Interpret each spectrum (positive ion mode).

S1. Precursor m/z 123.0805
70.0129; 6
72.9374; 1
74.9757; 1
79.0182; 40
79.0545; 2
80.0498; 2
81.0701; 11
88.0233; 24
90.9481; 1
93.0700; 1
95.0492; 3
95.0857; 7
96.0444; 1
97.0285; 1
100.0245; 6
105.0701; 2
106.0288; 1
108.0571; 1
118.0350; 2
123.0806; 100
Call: Ion C8H11O+, likely [M+H]+ of C8H10O; structure open. Estimated probability 1.00. Retention time: 11.9 min.
Fragment ions: 79.0182 C5H3O+ (C3H8 lost); 79.0545 C6H7+ (C2H4O lost); 81.0701 C6H9+ (C2H2O lost); 95.0492 C6H7O+ (C2H4 lost); 95.0857 C7H11+ (CO lost); 105.0701 C8H9+ (H2O lost); 123.0806 precursor
Chance of each structure for C8H10O [M+H]+: 4-Ethylphenol, CCc1ccc(O)cc1: 0.13; 1-Phenylethanol, CC(O)c1ccccc1: 0.05; 2-Methylbenzyl alcohol, Cc1ccccc1CO: 0.04; 2,6-Xylenol, Cc1cccc(C)c1O: 0.03; something else: 0.75

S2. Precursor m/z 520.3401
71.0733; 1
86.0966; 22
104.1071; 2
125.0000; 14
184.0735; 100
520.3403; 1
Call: Level 3: LPC 18:2 | C26H50NO7P | [M+H]+. Retention time: 11.9 min.
Fragment ions: 86.0966 C5H12N+; 125.0000 C2H6O4P+; 184.0735 C5H15NO4P+; 520.3403 precursor

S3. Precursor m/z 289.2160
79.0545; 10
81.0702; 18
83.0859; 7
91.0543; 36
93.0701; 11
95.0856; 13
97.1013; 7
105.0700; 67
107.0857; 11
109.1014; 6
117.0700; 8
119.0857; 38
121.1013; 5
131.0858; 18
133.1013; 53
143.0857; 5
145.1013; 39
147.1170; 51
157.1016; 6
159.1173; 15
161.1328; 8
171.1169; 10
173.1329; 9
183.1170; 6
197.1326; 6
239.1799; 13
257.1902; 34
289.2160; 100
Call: Composition C19H29O2+; not identified further. Estimated probability 1.00. Retention time: 12.1 min.
Fragment ions: 79.0545 C6H7+; 81.0702 C6H9+; 83.0859 C6H11+; 91.0543 C7H7+; 93.0701 C7H9+; 95.0856 C7H11+; 97.1013 C7H13+; 105.0700 C8H9+; 107.0857 C8H11+; 109.1014 C8H13+; 117.0700 C9H9+; 119.0857 C9H11+; 121.1013 C9H13+; 131.0858 C10H11+; 133.1013 C10H13+; 143.0857 C11H11+; 145.1013 C11H13+; 147.1170 C11H15+; 157.1016 C12H13+; 159.1173 C12H15+; 161.1328 C12H17+; 171.1169 C13H15+; 173.1329 C13H17+; 239.1799 C18H23+ (CH6O2 lost); 257.1902 C18H25O+ (CH4O lost); 289.2160 precursor

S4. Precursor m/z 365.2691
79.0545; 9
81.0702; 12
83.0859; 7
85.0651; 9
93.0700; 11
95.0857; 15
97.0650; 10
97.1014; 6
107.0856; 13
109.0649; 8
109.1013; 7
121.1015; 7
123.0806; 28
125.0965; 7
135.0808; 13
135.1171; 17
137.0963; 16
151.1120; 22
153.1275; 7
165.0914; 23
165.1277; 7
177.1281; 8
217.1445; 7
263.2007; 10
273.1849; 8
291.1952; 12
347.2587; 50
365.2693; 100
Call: Composition C22H37O4+; not identified further. Estimated probability 0.99. Retention time: 12.4 min.
Fragment ions: 79.0545 C6H7+; 81.0702 C6H9+; 83.0859 C6H11+; 85.0651 C5H9O+; 93.0700 C7H9+; 95.0857 C7H11+; 97.0650 C6H9O+; 97.1014 C7H13+; 107.0856 C8H11+; 109.0649 C7H9O+; 109.1013 C8H13+; 121.1015 C9H13+; 123.0806 C8H11O+; 125.0965 C8H13O+; 135.0808 C9H11O+; 135.1171 C10H15+; 137.0963 C9H13O+; 151.1120 C10H15O+; 153.1275 C10H17O+; 165.0914 C10H13O2+; 165.1277 C11H17O+; 177.1281 C12H17O+; 217.1445 C11H21O4+; 263.2007 C17H27O2+; 291.1952 C18H27O3+ (C4H10O lost); 347.2587 C22H35O3+ (H2O lost); 365.2693 precursor

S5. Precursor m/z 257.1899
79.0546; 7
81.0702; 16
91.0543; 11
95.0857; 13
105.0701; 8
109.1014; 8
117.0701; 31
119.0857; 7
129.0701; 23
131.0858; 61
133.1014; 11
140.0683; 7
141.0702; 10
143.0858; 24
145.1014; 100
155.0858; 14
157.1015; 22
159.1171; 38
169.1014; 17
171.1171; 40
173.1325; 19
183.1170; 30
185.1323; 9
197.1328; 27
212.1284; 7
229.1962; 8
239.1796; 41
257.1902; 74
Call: Composition C18H25O+; not identified further. Estimated probability 1.00. Retention time: 12.1 min.
Fragment ions: 79.0546 C6H7+; 81.0702 C6H9+; 91.0543 C7H7+; 95.0857 C7H11+; 105.0701 C8H9+; 109.1014 C8H13+; 117.0701 C9H9+; 119.0857 C9H11+; 129.0701 C10H9+; 131.0858 C10H11+; 133.1014 C10H13+; 141.0702 C11H9+; 143.0858 C11H11+; 145.1014 C11H13+; 155.0858 C12H11+; 157.1015 C12H13+; 159.1171 C12H15+ (C6H10O lost); 169.1014 C13H13+ (C5H12O lost); 171.1171 C13H15+ (C5H10O lost); 173.1325 C13H17+ (C5H8O lost); 183.1170 C14H15+ (C4H10O lost); 185.1323 C14H17+ (C4H8O lost); 197.1328 C15H17+ (C3H8O lost); 229.1962 C17H25+ (CO lost); 239.1796 C18H23+ (H2O lost); 257.1902 precursor

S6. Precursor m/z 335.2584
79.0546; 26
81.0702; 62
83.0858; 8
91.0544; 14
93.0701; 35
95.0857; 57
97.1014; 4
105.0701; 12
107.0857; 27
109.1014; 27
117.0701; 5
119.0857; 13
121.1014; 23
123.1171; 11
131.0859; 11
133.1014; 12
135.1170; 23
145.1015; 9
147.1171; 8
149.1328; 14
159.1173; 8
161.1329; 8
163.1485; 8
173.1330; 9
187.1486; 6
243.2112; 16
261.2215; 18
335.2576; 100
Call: Composition C21H35O3+; not identified further. Estimated probability 1.00. Retention time: 11.8 min.
Fragment ions: 79.0546 C6H7+; 81.0702 C6H9+; 83.0858 C6H11+; 91.0544 C7H7+; 93.0701 C7H9+; 95.0857 C7H11+; 97.1014 C7H13+; 105.0701 C8H9+; 107.0857 C8H11+; 109.1014 C8H13+; 117.0701 C9H9+; 119.0857 C9H11+; 121.1014 C9H13+; 123.1171 C9H15+; 131.0859 C10H11+; 133.1014 C10H13+; 135.1170 C10H15+; 145.1015 C11H13+; 147.1171 C11H15+; 149.1328 C11H17+; 159.1173 C12H15+; 161.1329 C12H17+; 163.1485 C12H19+; 173.1330 C13H17+; 187.1486 C14H19+; 243.2112 C18H27+ (C3H8O3 lost); 261.2215 C18H29O+ (C3H6O2 lost); 335.2576 precursor

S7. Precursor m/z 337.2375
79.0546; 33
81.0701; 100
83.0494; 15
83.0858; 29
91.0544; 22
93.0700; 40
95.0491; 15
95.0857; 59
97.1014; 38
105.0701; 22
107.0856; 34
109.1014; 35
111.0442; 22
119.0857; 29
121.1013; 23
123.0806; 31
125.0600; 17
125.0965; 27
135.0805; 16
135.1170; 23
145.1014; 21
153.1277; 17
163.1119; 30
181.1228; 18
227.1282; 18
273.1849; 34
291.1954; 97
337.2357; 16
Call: Composition C20H33O4+; not identified further. Estimated probability 1.00. Retention time: 12.4 min.
Fragment ions: 79.0546 C6H7+; 81.0701 C6H9+; 83.0494 C5H7O+; 83.0858 C6H11+; 91.0544 C7H7+; 93.0700 C7H9+; 95.0491 C6H7O+; 95.0857 C7H11+; 97.1014 C7H13+; 105.0701 C8H9+; 107.0856 C8H11+; 109.1014 C8H13+; 111.0442 C6H7O2+; 119.0857 C9H11+; 121.1013 C9H13+; 123.0806 C8H11O+; 125.0600 C7H9O2+; 125.0965 C8H13O+; 135.0805 C9H11O+; 135.1170 C10H15+; 145.1014 C11H13+; 153.1277 C10H17O+; 163.1119 C11H15O+; 181.1228 C11H17O2+; 227.1282 C12H19O4+; 273.1849 C18H25O2+ (C2H8O2 lost); 291.1954 C18H27O3+ (C2H6O lost); 337.2357 precursor

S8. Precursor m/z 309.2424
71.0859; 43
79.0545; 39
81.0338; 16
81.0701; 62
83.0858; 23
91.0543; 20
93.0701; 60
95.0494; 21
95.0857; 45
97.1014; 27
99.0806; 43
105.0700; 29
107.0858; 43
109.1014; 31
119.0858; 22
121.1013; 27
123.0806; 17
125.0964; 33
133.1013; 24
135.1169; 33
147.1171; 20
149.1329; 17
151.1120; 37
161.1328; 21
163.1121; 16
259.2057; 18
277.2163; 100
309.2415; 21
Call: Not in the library, but it fragments like FA 18:3;O offset by +14.0157 = +CH2. Likely C19H32O3, observed as [M+H]+. Probably one more CH2 (methylated form or homolog); the site is not known. The link is tentative. Retention time: 11.6 min.
Fragment ions: 71.0859 C5H11+; 79.0545 C6H7+; 81.0338 C5H5O+; 81.0701 C6H9+; 83.0858 C6H11+; 91.0543 C7H7+; 93.0701 C7H9+; 95.0494 C6H7O+; 95.0857 C7H11+; 97.1014 C7H13+; 99.0806 C6H11O+; 105.0700 C8H9+; 107.0858 C8H11+; 109.1014 C8H13+; 119.0858 C9H11+; 121.1013 C9H13+; 123.0806 C8H11O+; 125.0964 C8H13O+; 133.1013 C10H13+; 135.1169 C10H15+; 147.1171 C11H15+; 149.1329 C11H17+; 151.1120 C10H15O+; 161.1328 C12H17+; 163.1121 C11H15O+; 277.2163 C18H29O2+ (CH4O lost); 309.2415 precursor

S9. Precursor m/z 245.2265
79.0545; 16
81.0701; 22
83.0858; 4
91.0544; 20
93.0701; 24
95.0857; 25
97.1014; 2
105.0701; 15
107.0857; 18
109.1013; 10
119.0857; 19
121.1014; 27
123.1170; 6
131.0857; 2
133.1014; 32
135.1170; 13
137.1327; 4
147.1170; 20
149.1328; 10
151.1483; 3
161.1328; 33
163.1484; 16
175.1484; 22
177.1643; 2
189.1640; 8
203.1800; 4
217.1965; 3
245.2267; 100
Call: Composition C18H29+; not identified further. Estimated probability 1.00. Retention time: 12.3 min.
Fragment ions: 79.0545 C6H7+; 81.0701 C6H9+; 83.0858 C6H11+; 91.0544 C7H7+; 93.0701 C7H9+; 95.0857 C7H11+; 97.1014 C7H13+; 105.0701 C8H9+; 107.0857 C8H11+; 109.1013 C8H13+; 119.0857 C9H11+; 121.1014 C9H13+; 123.1170 C9H15+; 131.0857 C10H11+; 133.1014 C10H13+; 135.1170 C10H15+; 137.1327 C10H17+; 147.1170 C11H15+ (C7H14 lost); 149.1328 C11H17+ (C7H12 lost); 151.1483 C11H19+ (C7H10 lost); 161.1328 C12H17+ (C6H12 lost); 163.1484 C12H19+ (C6H10 lost); 175.1484 C13H19+ (C5H10 lost); 177.1643 C13H21+ (C5H8 lost); 189.1640 C14H21+ (C4H8 lost); 203.1800 C15H23+ (C3H6 lost); 245.2267 precursor

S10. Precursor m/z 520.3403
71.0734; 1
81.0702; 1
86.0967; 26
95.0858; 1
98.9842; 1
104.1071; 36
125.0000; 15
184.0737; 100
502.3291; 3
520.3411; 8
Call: Level 3: LPC 18:2 | C26H50NO7P | [M+H]+. Retention time: 12.4 min.
Fragment ions: 86.0967 C5H12N+; 104.1071 C5H14NO+; 125.0000 C2H6O4P+; 184.0737 C5H15NO4P+; 520.3411 precursor

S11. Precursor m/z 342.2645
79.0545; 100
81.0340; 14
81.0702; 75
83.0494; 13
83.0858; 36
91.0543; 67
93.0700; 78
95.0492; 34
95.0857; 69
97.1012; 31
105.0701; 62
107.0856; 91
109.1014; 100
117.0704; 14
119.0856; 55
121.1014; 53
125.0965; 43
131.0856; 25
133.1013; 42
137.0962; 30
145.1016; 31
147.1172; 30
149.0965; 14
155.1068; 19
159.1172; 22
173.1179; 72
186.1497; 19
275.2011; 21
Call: Composition C19H36NO4+; not identified further. Estimated probability 1.00. Retention time: 12.1 min.
Fragment ions: 79.0545 C6H7+; 81.0340 C5H5O+; 81.0702 C6H9+; 83.0494 C5H7O+; 83.0858 C6H11+; 91.0543 C7H7+; 93.0700 C7H9+; 95.0492 C6H7O+; 95.0857 C7H11+; 97.1012 C7H13+; 105.0701 C8H9+; 107.0856 C8H11+; 109.1014 C8H13+; 117.0704 C9H9+; 119.0856 C9H11+; 121.1014 C9H13+; 125.0965 C8H13O+; 131.0856 C10H11+; 133.1013 C10H13+; 137.0962 C9H13O+; 145.1016 C11H13+; 147.1172 C11H15+; 149.0965 C10H13O+; 155.1068 C9H15O2+; 159.1172 C12H15+; 173.1179 C9H17O3+; 186.1497 C10H20NO2+; 275.2011 C18H27O2+ (CH9NO2 lost)

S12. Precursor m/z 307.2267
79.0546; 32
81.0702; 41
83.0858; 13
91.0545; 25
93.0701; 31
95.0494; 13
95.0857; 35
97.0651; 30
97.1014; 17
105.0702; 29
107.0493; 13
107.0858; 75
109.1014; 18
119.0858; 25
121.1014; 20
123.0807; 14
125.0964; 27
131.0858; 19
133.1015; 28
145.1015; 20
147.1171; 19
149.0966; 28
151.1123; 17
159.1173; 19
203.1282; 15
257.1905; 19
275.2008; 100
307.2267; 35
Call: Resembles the [M+H-2H2O]+ spectrum of FA 18:2;O3 (m/z 293.2111); the precursor differs by +CH2. Ion formula C19H31O3+. Probably one more CH2 (methylated form or homolog); the site is not known. Retention time: 11.7 min.
Fragment ions: 79.0546 C6H7+; 81.0702 C6H9+; 83.0858 C6H11+; 91.0545 C7H7+; 93.0701 C7H9+; 95.0494 C6H7O+; 95.0857 C7H11+; 97.0651 C6H9O+; 97.1014 C7H13+; 105.0702 C8H9+; 107.0493 C7H7O+; 107.0858 C8H11+; 109.1014 C8H13+; 119.0858 C9H11+; 121.1014 C9H13+; 123.0807 C8H11O+; 125.0964 C8H13O+; 131.0858 C10H11+; 133.1015 C10H13+; 145.1015 C11H13+; 147.1171 C11H15+; 149.0966 C10H13O+; 151.1123 C10H15O+; 159.1173 C12H15+; 257.1905 C18H25O+ (CH6O2 lost); 275.2008 C18H27O2+ (CH4O lost); 307.2267 precursor

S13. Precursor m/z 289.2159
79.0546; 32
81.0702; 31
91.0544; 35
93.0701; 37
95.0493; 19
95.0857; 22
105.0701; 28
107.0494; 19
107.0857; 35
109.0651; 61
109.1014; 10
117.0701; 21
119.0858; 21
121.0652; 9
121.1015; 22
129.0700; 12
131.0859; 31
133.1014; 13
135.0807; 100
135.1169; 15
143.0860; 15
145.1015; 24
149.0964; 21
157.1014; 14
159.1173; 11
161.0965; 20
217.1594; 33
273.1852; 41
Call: Composition C19H29O2+; not identified further. Estimated probability 1.00. Retention time: 11.7 min.
Fragment ions: 79.0546 C6H7+; 81.0702 C6H9+; 91.0544 C7H7+; 93.0701 C7H9+; 95.0493 C6H7O+; 95.0857 C7H11+; 105.0701 C8H9+; 107.0494 C7H7O+; 107.0857 C8H11+; 109.0651 C7H9O+; 109.1014 C8H13+; 117.0701 C9H9+; 119.0858 C9H11+; 121.0652 C8H9O+; 121.1015 C9H13+; 129.0700 C10H9+; 131.0859 C10H11+; 133.1014 C10H13+; 135.0807 C9H11O+; 135.1169 C10H15+; 143.0860 C11H11+; 145.1015 C11H13+; 149.0964 C10H13O+; 157.1014 C12H13+; 159.1173 C12H15+; 161.0965 C11H13O+; 217.1594 C15H21O+ (C4H8O lost); 273.1852 C18H25O2+ (CH4 lost)
Chance of each structure for C19H28O2 [M+H]+: Normethandrone, CC1(O)CCC2C3CCC4=CC(=O)CCC4C3CCC21C: 0.19; 18-Methyl-19-nortestosterone, CCC12CCC3C4CCC(=O)C=C4CCC3C1CCC2O: 0.10; Trestolone, CC1CC2=CC(=O)CCC2C2CCC3(C)C(O)CCC3C12: 0.04; something else: 0.67

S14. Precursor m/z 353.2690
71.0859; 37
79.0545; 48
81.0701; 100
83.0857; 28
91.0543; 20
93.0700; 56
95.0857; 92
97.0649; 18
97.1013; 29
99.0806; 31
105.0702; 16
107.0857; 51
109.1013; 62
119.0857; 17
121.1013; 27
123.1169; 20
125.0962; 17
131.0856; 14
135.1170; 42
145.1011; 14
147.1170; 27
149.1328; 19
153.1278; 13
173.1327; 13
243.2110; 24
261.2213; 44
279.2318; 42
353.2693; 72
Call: Composition C21H37O4+; not identified further. Estimated probability 1.00. Retention time: 12.2 min.
Fragment ions: 71.0859 C5H11+; 79.0545 C6H7+; 81.0701 C6H9+; 83.0857 C6H11+; 91.0543 C7H7+; 93.0700 C7H9+; 95.0857 C7H11+; 97.0649 C6H9O+; 97.1013 C7H13+; 99.0806 C6H11O+; 105.0702 C8H9+; 107.0857 C8H11+; 109.1013 C8H13+; 119.0857 C9H11+; 121.1013 C9H13+; 123.1169 C9H15+; 125.0962 C8H13O+; 131.0856 C10H11+; 135.1170 C10H15+; 145.1011 C11H13+; 147.1170 C11H15+; 149.1328 C11H17+; 153.1278 C10H17O+; 173.1327 C13H17+; 243.2110 C18H27+; 261.2213 C18H29O+ (C3H8O3 lost); 279.2318 C18H31O2+ (C3H6O2 lost); 353.2693 precursor

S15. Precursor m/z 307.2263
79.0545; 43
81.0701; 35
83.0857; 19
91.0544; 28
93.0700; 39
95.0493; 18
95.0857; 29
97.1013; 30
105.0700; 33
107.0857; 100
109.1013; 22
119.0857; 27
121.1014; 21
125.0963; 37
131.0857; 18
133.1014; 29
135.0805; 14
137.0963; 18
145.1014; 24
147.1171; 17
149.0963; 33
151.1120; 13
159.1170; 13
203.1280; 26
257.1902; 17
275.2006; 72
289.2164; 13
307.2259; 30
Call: Composition C19H31O3+; not identified further. Estimated probability 1.00. Retention time: 12.1 min.
Fragment ions: 79.0545 C6H7+; 81.0701 C6H9+; 83.0857 C6H11+; 91.0544 C7H7+; 93.0700 C7H9+; 95.0493 C6H7O+; 95.0857 C7H11+; 97.1013 C7H13+; 105.0700 C8H9+; 107.0857 C8H11+; 109.1013 C8H13+; 119.0857 C9H11+; 121.1014 C9H13+; 125.0963 C8H13O+; 131.0857 C10H11+; 133.1014 C10H13+; 135.0805 C9H11O+; 137.0963 C9H13O+; 145.1014 C11H13+; 147.1171 C11H15+; 149.0963 C10H13O+; 151.1120 C10H15O+; 159.1170 C12H15+; 257.1902 C18H25O+ (CH6O2 lost); 275.2006 C18H27O2+ (CH4O lost); 289.2164 C19H29O2+ (H2O lost); 307.2259 precursor

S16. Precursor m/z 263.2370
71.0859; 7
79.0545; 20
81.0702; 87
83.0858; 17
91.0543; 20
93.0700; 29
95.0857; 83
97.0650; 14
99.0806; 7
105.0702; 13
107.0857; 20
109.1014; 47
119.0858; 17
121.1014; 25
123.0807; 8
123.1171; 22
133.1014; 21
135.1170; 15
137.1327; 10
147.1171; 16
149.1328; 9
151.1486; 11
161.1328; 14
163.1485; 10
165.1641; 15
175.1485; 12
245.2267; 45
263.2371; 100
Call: Composition C18H31O+; not identified further. Estimated probability 1.00. Retention time: 12.5 min.
Fragment ions: 71.0859 C5H11+; 79.0545 C6H7+; 81.0702 C6H9+; 83.0858 C6H11+; 91.0543 C7H7+; 93.0700 C7H9+; 95.0857 C7H11+; 97.0650 C6H9O+; 99.0806 C6H11O+; 105.0702 C8H9+; 107.0857 C8H11+; 109.1014 C8H13+; 119.0858 C9H11+; 121.1014 C9H13+; 123.0807 C8H11O+; 123.1171 C9H15+; 133.1014 C10H13+; 135.1170 C10H15+; 137.1327 C10H17+; 147.1171 C11H15+; 149.1328 C11H17+; 151.1486 C11H19+; 161.1328 C12H17+; 163.1485 C12H19+; 165.1641 C12H21+ (C6H10O lost); 175.1485 C13H19+ (C5H12O lost); 245.2267 C18H29+ (H2O lost); 263.2371 precursor

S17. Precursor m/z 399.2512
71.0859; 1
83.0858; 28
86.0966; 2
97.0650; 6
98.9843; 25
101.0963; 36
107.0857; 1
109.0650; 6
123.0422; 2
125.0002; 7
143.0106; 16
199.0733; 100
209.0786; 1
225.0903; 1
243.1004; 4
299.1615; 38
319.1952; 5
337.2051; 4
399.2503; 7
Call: Level 3: C18H39O7P | [M+H]+ | Tri(butoxyethyl)phosphate or isomer | CCCCOCCOP(=O)(OCCOCCCC)OCCOCCCC. Retention time: 12.4 min.
Fragment ions: 83.0858 C6H11+; 98.9843 H4O4P+; 101.0963 C6H13O+; 125.0002 C2H6O4P+; 143.0106 C2H8O5P+; 199.0733 C6H16O5P+; 243.1004 C8H20O6P+; 299.1615 C12H28O6P+; 399.2503 precursor

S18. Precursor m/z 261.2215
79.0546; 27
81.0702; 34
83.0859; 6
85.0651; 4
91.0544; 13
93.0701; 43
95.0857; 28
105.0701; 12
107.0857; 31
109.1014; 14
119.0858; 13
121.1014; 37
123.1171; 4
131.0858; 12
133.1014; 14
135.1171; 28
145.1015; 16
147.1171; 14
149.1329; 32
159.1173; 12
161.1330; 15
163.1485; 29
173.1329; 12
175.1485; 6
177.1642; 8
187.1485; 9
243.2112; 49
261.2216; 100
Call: Composition C18H29O+; not identified further. Estimated probability 1.00. Retention time: 11.8 min.
Fragment ions: 79.0546 C6H7+; 81.0702 C6H9+; 83.0859 C6H11+; 85.0651 C5H9O+; 91.0544 C7H7+; 93.0701 C7H9+; 95.0857 C7H11+; 105.0701 C8H9+; 107.0857 C8H11+; 109.1014 C8H13+; 119.0858 C9H11+; 121.1014 C9H13+; 123.1171 C9H15+; 131.0858 C10H11+; 133.1014 C10H13+; 135.1171 C10H15+; 145.1015 C11H13+; 147.1171 C11H15+; 149.1329 C11H17+; 159.1173 C12H15+; 161.1330 C12H17+; 163.1485 C12H19+ (C6H10O lost); 173.1329 C13H17+ (C5H12O lost); 175.1485 C13H19+ (C5H10O lost); 177.1642 C13H21+ (C5H8O lost); 187.1485 C14H19+ (C4H10O lost); 243.2112 C18H27+ (H2O lost); 261.2216 precursor

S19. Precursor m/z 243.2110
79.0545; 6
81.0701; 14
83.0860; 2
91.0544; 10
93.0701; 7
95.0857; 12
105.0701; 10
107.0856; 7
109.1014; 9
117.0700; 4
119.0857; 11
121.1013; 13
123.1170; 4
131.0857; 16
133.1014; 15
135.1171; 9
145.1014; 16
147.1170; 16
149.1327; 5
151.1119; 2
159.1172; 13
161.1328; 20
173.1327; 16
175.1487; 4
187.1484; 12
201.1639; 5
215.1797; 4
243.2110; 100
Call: Composition C18H27+; not identified further. Estimated probability 1.00. Retention time: 11.8 min.
Fragment ions: 79.0545 C6H7+; 81.0701 C6H9+; 83.0860 C6H11+; 91.0544 C7H7+; 93.0701 C7H9+; 95.0857 C7H11+; 105.0701 C8H9+; 107.0856 C8H11+; 109.1014 C8H13+; 117.0700 C9H9+; 119.0857 C9H11+; 121.1013 C9H13+; 123.1170 C9H15+; 131.0857 C10H11+; 133.1014 C10H13+; 135.1171 C10H15+; 145.1014 C11H13+ (C7H14 lost); 147.1170 C11H15+ (C7H12 lost); 149.1327 C11H17+ (C7H10 lost); 159.1172 C12H15+ (C6H12 lost); 161.1328 C12H17+ (C6H10 lost); 173.1327 C13H17+ (C5H10 lost); 175.1487 C13H19+ (C5H8 lost); 187.1484 C14H19+ (C4H8 lost); 201.1639 C15H21+ (C3H6 lost); 215.1797 C16H23+ (C2H4 lost); 243.2110 precursor

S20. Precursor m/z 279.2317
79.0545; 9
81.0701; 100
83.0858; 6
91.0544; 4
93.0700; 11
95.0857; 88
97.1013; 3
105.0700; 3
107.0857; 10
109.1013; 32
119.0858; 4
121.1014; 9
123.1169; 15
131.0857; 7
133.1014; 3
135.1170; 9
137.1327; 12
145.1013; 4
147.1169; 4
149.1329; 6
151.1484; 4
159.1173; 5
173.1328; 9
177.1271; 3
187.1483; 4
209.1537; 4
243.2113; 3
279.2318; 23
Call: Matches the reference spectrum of FA 18:3: C18H30O2, ion [M+H]+. Retention time: 12.3 min.
Fragment ions: 79.0545 C6H7+; 81.0701 C6H9+; 83.0858 C6H11+; 91.0544 C7H7+; 93.0700 C7H9+; 95.0857 C7H11+; 97.1013 C7H13+; 105.0700 C8H9+; 107.0857 C8H11+; 109.1013 C8H13+; 119.0858 C9H11+; 121.1014 C9H13+; 123.1169 C9H15+; 131.0857 C10H11+; 133.1014 C10H13+; 135.1170 C10H15+; 137.1327 C10H17+; 145.1013 C11H13+; 147.1169 C11H15+; 149.1329 C11H17+; 151.1484 C11H19+; 177.1271 C12H17O+; 209.1537 C13H21O2+ (C5H10 lost); 243.2113 C18H27+ (2 H2O lost); 279.2318 precursor

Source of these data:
Source given for the study: Solanum lycopersicum
MS platform: Q Exactive
Preparation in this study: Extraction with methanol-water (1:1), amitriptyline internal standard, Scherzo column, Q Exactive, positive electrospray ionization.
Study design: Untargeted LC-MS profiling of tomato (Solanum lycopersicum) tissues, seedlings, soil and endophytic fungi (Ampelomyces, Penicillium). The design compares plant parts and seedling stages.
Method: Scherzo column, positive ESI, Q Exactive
Extract: methanol-water (1:1)
Dataset: Tomato Endophyte Positive Mode
